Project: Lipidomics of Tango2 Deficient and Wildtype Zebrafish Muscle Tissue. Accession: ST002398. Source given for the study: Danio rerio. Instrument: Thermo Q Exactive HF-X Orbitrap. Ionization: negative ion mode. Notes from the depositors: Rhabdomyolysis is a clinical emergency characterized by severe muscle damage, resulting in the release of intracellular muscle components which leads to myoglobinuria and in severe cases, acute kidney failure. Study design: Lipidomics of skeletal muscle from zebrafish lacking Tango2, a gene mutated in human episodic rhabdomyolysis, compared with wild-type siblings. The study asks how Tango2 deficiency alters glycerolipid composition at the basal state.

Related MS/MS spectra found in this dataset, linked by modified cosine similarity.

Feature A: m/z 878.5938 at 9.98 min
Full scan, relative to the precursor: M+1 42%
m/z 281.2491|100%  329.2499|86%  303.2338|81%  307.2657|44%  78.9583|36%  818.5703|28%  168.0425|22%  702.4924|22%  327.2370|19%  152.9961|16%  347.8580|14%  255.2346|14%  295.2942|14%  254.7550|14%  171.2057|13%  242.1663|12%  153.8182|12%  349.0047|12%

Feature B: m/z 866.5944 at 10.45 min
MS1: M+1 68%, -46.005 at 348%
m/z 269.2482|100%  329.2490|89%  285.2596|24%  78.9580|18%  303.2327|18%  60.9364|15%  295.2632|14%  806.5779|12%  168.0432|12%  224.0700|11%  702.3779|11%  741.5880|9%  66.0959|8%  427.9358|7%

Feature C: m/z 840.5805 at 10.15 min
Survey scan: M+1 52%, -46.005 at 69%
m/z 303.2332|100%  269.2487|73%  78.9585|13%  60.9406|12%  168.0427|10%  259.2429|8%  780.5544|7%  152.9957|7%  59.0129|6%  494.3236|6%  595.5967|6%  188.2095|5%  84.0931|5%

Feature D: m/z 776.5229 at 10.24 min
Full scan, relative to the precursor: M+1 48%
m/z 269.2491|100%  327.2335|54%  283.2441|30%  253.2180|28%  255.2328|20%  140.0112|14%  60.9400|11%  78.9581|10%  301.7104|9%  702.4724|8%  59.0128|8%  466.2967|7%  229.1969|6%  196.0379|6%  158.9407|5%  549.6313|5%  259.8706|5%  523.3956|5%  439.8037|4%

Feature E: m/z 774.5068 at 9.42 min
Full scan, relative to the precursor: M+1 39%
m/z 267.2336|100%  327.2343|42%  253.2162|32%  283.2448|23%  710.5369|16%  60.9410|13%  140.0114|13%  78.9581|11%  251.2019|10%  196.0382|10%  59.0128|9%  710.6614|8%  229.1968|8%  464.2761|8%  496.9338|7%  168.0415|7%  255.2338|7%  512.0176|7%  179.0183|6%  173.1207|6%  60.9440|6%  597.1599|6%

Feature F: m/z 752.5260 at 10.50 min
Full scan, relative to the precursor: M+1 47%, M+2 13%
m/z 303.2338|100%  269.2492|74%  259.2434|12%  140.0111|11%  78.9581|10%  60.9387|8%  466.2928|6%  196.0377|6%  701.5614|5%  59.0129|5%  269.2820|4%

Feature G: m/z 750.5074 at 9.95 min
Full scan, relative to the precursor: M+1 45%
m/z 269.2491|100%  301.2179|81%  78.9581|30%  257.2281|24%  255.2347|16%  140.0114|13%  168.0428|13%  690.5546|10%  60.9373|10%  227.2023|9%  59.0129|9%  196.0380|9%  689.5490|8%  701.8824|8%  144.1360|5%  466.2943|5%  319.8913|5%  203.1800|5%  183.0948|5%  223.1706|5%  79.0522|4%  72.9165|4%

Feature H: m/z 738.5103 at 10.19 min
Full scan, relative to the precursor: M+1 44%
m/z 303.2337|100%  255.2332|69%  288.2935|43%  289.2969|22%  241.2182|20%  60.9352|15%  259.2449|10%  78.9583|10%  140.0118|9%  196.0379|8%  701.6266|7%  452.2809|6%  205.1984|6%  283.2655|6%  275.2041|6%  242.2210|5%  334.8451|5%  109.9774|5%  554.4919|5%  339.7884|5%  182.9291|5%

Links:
C = F +C4H8O2 (88.0545)
F = G +H2 (2.0186)
F = H +CH2 (14.0157)
B = C +C2H2 (26.0139)
D = G +C2H2 (26.0154)
A = B +C (11.9993)
D = E +H2 (2.0161)

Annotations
F: Head-group and chain ions give phosphatidylethanolamine: PE 17:0_20:4, C42H76NO8P, [M-H]-.
C: phosphatidylcholine; PC 17:0_20:4; C45H82NO8P; [M+HCOO]-. Double-bond positions are not determined.
G: Fragments are those of a phosphatidylethanolamine. Mass fits PE 17:0_20:5, C42H74NO8P, as [M-H]-.
H: Level 3: PE 16:0_20:4 | C41H74NO8P | [M-H]-. Chain lengths come from the fragments; sn-positions and double-bond positions are open.
B: [M+HCOO]- of PC 17:0_22:5, C47H84NO8P (rule-based lipid annotation). Double-bond positions are not determined.
D: Fragments are those of a phosphatidylethanolamine. Mass fits PE 17:0_22:6, C44H76NO8P, as [M-H]-.
A: Lipid: PC 40:6 (C48H84NO8P, [M+HCOO]-).
E: phosphatidylethanolamine; PE 17:1_22:6; C44H74NO8P; [M-H]-.
